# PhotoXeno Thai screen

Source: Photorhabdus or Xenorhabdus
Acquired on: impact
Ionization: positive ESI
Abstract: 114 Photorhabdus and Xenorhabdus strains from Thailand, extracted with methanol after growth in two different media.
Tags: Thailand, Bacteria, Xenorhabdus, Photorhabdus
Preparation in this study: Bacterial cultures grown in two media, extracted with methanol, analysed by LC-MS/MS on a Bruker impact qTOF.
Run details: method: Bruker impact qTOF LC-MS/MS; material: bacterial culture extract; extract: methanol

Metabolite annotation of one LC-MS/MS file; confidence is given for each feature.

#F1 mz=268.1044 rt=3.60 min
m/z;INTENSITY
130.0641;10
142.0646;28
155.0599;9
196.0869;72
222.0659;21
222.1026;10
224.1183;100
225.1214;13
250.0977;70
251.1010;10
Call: C15H14N3O2+; most likely C15H13N3O2 as [M+H]+. No structure assigned. Likely class: Indoles and derivatives.
Structure candidates for C15H13N3O2 [M+H]+, most likely first: O=C(O)c1c(-c2c[nH]c3ccccc23)nc2n1CCC2 (in silico), p=0.13; something else, p=0.87

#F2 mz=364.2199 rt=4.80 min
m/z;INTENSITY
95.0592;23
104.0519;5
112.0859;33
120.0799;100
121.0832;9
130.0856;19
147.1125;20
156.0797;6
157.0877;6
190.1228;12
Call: C19H30N3O4+; most likely C19H29N3O4 as [M+H]+. No structure assigned.

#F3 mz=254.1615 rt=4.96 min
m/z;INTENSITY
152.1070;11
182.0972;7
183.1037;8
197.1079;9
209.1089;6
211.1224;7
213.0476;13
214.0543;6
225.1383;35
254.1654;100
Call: Unknown.

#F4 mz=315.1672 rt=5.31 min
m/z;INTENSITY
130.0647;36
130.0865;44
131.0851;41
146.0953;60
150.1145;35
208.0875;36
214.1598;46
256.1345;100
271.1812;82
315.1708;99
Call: Level 4: C18H22N2O3 | [M+H]+.

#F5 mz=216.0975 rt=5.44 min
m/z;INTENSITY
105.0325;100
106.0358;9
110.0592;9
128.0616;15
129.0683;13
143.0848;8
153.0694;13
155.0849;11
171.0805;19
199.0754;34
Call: The ion is C13H14NO2+.

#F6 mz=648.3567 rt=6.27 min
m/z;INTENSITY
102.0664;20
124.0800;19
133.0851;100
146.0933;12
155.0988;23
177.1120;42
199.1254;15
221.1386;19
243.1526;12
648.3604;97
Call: No confident match or formula.

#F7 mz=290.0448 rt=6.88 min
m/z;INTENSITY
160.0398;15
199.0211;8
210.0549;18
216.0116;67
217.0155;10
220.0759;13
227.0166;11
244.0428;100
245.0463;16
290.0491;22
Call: C14H12NO4S+; most likely C14H11NO4S as [M+H]+. No structure assigned. Likely class: Naphthalenes.
Structure candidates for C14H11NO4S [M+H]+, most likely first: O=C1C2=C(SCCC(C(=O)O)N2)C(=O)c2ccccc21 (in silico), p=0.20; something else, p=0.80

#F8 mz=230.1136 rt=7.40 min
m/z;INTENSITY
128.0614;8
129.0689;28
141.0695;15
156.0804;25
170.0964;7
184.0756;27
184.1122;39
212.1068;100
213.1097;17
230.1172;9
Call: C14H16NO2+; most likely C14H15NO2 as [M+H]+. No structure assigned.
